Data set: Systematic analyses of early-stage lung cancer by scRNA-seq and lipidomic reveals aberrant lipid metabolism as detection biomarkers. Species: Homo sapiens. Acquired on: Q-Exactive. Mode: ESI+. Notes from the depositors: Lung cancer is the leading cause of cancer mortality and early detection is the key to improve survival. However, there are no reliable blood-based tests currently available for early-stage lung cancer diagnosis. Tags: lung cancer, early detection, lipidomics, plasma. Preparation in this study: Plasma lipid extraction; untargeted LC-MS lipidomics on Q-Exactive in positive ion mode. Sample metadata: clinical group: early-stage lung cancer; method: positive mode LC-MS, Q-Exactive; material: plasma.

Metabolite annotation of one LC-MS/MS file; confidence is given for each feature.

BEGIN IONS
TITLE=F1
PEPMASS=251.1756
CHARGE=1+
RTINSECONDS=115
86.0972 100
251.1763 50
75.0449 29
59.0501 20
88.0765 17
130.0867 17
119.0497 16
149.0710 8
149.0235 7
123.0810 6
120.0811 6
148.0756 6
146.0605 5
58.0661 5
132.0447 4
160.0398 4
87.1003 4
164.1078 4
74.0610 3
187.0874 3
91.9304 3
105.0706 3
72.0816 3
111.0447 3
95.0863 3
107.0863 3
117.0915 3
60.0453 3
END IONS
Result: C14H23N2O2+; most likely C14H22N2O2 as [M+H]+. No structure assigned. (p = 0.86).
Peaks: 58.0661: C3H8N+ | 59.0501: C3H7O+ | 75.0449: C3H7O2+ | 86.0972: C5H12N+ | 88.0765: C4H10NO+ | 119.0497: C8H7O+ | 120.0811: C8H10N+ | 123.0810: C8H11O+ | 130.0867: C6H12NO2+ | 132.0447: C8H6NO+ | 148.0756: C9H10NO+ | 149.0710: C8H9N2O+ | 251.1763: C14H23N2O2+ (precursor)

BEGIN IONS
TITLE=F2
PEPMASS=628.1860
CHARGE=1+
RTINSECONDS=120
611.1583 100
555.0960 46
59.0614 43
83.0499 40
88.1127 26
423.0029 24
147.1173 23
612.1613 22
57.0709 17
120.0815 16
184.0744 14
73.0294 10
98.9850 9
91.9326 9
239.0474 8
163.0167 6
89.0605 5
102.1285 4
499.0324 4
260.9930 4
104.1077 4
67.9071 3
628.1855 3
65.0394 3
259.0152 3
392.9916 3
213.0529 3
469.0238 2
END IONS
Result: Formula only (level 4): C38H27N3O5, [M+Na]+.
Peaks: 57.0709: C4H9+ | 59.0614: C2H7N2+ | 73.0294: C3H5O2+ | 83.0499: C5H7O+ | 120.0815: C8H10N+ | 611.1583: C38H24N2NaO5+ (NH3 lost) | 628.1855: C38H27N3NaO5+ (precursor)

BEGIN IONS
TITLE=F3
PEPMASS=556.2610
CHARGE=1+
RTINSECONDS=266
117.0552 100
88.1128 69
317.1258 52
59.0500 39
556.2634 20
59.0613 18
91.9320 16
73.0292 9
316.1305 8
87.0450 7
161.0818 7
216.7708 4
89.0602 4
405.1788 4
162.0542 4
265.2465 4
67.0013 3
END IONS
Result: Ion formula C23H42NO14+; adduct and structure open. Class: Carboxylic acids and derivatives. (p = 0.91).
Peaks: 59.0500: C3H7O+ | 73.0292: C3H5O2+ | 87.0450: C4H7O2+ | 89.0602: C4H9O2+ | 117.0552: C5H9O3+ | 161.0818: C7H13O4+ | 317.1258: C14H21O8+ | 405.1788: C18H29O10+ | 556.2634: C23H42NO14+ (precursor)

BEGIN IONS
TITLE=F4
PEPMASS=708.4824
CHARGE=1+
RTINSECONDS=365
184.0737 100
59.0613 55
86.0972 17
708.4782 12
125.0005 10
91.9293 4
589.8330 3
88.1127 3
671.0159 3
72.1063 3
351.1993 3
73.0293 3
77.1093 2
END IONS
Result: Ion formula C36H71NO10P+; adduct and structure open. Class: Glycerophospholipids. (p = 0.98).
Peaks: 86.0972: C5H12N+ | 125.0005: C2H6O4P+ | 708.4782: C36H71NO10P+ (precursor)

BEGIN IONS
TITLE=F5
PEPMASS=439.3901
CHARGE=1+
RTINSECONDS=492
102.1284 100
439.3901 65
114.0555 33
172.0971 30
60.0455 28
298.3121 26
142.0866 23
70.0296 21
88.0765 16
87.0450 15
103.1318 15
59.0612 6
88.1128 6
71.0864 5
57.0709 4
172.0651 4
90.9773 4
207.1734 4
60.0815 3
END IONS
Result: Ion C26H51N2O3+; neutral C26H50N2O3, RDBE 3; structure open.
Peaks: 57.0709: C4H9+ | 59.0612: C2H7N2+ | 60.0455: C2H6NO+ | 70.0296: C3H4NO+ | 71.0864: C5H11+ | 87.0450: C4H7O2+ | 88.0765: C4H10NO+ | 88.1128: C5H14N+ | 102.1284: C6H16N+ | 114.0555: C5H8NO2+ | 142.0866: C7H12NO2+ | 172.0971: C8H14NO3+ | 298.3121: C19H40NO+ | 439.3901: C26H51N2O3+ (precursor)

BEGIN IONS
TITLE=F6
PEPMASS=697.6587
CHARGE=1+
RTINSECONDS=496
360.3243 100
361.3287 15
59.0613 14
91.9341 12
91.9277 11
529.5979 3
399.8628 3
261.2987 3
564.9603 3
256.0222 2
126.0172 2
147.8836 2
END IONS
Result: Ion formula C44H86N2NaO2+; adduct and structure open. Another ion of the same compound would help confirm this. (p = 0.92).
Peaks: 59.0613: C2H7N2+ | 360.3243: C22H43NNaO+

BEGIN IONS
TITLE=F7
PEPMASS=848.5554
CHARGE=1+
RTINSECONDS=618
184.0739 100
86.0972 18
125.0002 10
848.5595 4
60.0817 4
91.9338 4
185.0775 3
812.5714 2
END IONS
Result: [M+K]+ of PC 38:4, C46H84NO8P. Another ion of the same compound would help confirm this. (p = 0.90).
Peaks: 86.0972: C5H12N+ | 848.5595: C46H84KNO8P+ (precursor)

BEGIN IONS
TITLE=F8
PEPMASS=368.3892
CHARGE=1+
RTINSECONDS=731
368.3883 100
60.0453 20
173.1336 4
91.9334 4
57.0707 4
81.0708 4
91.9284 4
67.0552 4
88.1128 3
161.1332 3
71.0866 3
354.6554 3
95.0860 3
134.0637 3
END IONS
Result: C24H50NO+; most likely C24H49NO as [M+H]+. No structure assigned. Class: Carboxylic acids and derivatives. (p = 0.91).
Peaks: 57.0707: C4H9+ | 60.0453: C2H6NO+ | 67.0552: C5H7+ | 71.0866: C5H11+ | 81.0708: C6H9+ | 88.1128: C5H14N+ | 95.0860: C7H11+ | 368.3883: C24H50NO+ (precursor)
Candidates for C24H49NO [M+H]+, with the chance of each: N-docosylacetamide, CCCCCCCCCCCCCCCCCCCCCCNC(C)=O: 0.54 | not listed: 0.46

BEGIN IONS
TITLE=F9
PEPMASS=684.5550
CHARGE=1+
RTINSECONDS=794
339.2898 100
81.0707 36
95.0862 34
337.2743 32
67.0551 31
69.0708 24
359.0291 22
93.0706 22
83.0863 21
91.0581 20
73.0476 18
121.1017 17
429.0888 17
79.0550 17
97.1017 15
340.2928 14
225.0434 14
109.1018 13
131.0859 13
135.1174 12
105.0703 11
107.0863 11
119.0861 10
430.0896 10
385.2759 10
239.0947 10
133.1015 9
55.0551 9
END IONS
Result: Level 3: DG 40:7 | C43H70O5 | [M+NH4]+. Sum composition; the individual chains are not resolved.
Peaks: 55.0551: C4H7+ | 67.0551: C5H7+ | 69.0708: C5H9+ | 79.0550: C6H7+ | 81.0707: C6H9+ | 83.0863: C6H11+ | 93.0706: C7H9+ | 95.0862: C7H11+ | 97.1017: C7H13+ | 105.0703: C8H9+ | 107.0863: C8H11+ | 109.1018: C8H13+ | 119.0861: C9H11+ | 121.1017: C9H13+ | 131.0859: C10H11+ | 133.1015: C10H13+ | 135.1174: C10H15+ | 337.2743: C21H37O3+ | 339.2898: C21H39O3+ | 385.2759: C25H37O3+
